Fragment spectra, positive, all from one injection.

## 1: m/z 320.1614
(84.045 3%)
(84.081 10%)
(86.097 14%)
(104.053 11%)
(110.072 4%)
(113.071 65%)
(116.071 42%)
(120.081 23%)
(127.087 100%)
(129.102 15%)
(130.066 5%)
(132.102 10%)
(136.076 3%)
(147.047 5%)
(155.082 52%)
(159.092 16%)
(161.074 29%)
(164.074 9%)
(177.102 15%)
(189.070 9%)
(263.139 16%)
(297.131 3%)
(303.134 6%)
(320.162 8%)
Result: The ion is C16H22N3O4+. RT = 2.1 min.
Annotated peaks: m/z 84.081 C5H10N+; m/z 86.097 C5H12N+; m/z 113.071 C5H9N2O+; m/z 116.071 C5H10NO2+; m/z 120.081 C8H10N+; m/z 127.087 C6H11N2O+; m/z 129.102 C6H13N2O+; m/z 130.066 C9H8N+; m/z 132.102 C6H14NO2+; m/z 155.082 C7H11N2O2+; m/z 159.092 C10H11N2+; m/z 177.102 C10H13N2O+; m/z 189.070 C15H9+; m/z 263.139 C14H19N2O3+ (loss of C2H3NO); m/z 303.134 C16H19N2O4+ (loss of NH3); m/z 320.162 C16H22N3O4+ precursor

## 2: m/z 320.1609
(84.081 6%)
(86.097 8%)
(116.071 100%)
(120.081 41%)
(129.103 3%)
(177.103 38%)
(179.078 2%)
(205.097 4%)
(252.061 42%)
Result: Ion C16H22N3O4+, likely [M+H]+ of C16H21N3O4; structure open. Likely class: Carboxylic acids and derivatives. RT = 2.3 min.
Annotated peaks: m/z 84.081 C5H10N+; m/z 86.097 C5H12N+; m/z 116.071 C5H10NO2+; m/z 120.081 C8H10N+; m/z 177.103 C10H13N2O+
Structure candidates for C16H21N3O4 [M+H]+, most likely first: Gly-Phe-Pro, NCC(=O)NC(Cc1ccccc1)C(=O)N1CCCC1C(=O)O 0.46; Phe-Gly-Pro, NC(Cc1ccccc1)C(=O)NCC(=O)N1CCCC1C(=O)O 0.09; something else 0.45

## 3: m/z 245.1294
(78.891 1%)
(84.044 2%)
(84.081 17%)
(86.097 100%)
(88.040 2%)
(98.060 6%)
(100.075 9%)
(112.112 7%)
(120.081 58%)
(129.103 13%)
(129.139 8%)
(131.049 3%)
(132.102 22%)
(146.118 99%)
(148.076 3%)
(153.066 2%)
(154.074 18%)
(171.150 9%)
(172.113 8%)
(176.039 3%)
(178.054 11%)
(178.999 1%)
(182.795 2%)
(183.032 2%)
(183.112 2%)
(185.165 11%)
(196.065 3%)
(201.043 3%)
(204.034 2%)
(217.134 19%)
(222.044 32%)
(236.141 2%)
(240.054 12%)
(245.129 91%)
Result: Ion C14H17N2O2+, likely [M+H]+ of C14H16N2O2; structure open. Likely class: Carboxylic acids and derivatives. RT = 2.3 min.
Annotated peaks: m/z 84.081 C5H10N+; m/z 86.097 C5H12N+; m/z 98.060 C5H8NO+; m/z 100.075 C5H10NO+; m/z 120.081 C8H10N+; m/z 129.103 C6H13N2O+; m/z 154.074 C7H10N2O2+•; m/z 172.113 C12H14N+ (loss of C2H3NO2); m/z 217.134 C13H17N2O+ (loss of CO); m/z 245.129 C14H17N2O2+ precursor
Structure candidates for C14H16N2O2 [M+H]+, most likely first: cyclo(L-Phe-D-Pro), O=C1NC(Cc2ccccc2)C(=O)N2CCCC12 0.24; something else 0.76

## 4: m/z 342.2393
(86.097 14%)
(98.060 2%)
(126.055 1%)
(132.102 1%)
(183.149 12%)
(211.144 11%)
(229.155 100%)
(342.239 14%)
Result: diprotin A, C17H31N3O4, [M+H]+, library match (level 2). SMILES CCC(C)C(N)C(=O)N1CCCC1C(=O)NC(C(=O)O)C(C)CC Regioisomers cannot be ruled out by MS2. RT = 2.3 min.
Annotated peaks: m/z 86.097 C5H12N+; m/z 98.060 C5H8NO+; m/z 126.055 C6H8NO2+; m/z 132.102 C6H14NO2+; m/z 183.149 C10H19N2O+; m/z 211.144 C11H19N2O2+; m/z 229.155 C11H21N2O3+; m/z 342.239 C17H32N3O4+ precursor

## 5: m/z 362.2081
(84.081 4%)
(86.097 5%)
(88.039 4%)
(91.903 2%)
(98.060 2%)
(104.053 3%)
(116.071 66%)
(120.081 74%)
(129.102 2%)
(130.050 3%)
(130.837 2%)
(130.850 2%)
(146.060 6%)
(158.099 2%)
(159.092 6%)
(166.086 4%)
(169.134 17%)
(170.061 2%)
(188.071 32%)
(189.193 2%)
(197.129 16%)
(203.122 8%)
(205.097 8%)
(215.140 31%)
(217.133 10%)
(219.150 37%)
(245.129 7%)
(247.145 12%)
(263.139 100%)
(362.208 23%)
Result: Ion C19H28N3O4+, likely [M+H]+ of C19H27N3O4; structure open. RT = 2.4 min.
Annotated peaks: m/z 86.097 C5H12N+; m/z 116.071 C5H10NO2+; m/z 120.081 C8H10N+; m/z 146.060 C9H8NO+; m/z 159.092 C10H11N2+; m/z 169.134 C9H17N2O+; m/z 188.071 C11H10NO2+; m/z 197.129 C10H17N2O2+; m/z 205.097 C11H13N2O2+; m/z 215.140 C10H19N2O3+; m/z 217.133 C13H17N2O+; m/z 219.150 C13H19N2O+; m/z 245.129 C14H17N2O2+; m/z 247.145 C14H19N2O2+; m/z 263.139 C14H19N2O3+ (loss of C5H9NO); m/z 362.208 C19H28N3O4+ precursor
Structure candidates for C19H27N3O4 [M+H]+, most likely first: Val-Pro-Phe, CC(C)C(N)C(=O)N1CCCC1C(=O)NC(Cc1ccccc1)C(=O)O 0.49; Val-Phe-Pro, CC(C)C(N)C(=O)NC(Cc1ccccc1)C(=O)N1CCCC1C(=O)O 0.04; Phe-Pro-Val, CC(C)C(NC(=O)C1CCCN1C(=O)C(N)Cc1ccccc1)C(=O)O 0.04; something else 0.43

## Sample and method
Species: Bacillus subtilis
Mass spectrometer: Q Exactive
Study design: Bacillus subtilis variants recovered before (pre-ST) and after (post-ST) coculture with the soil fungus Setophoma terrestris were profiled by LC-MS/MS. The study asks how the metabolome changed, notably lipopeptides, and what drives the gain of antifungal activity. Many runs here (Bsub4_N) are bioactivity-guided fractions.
Study: Bacillus-Fungus interaction IV
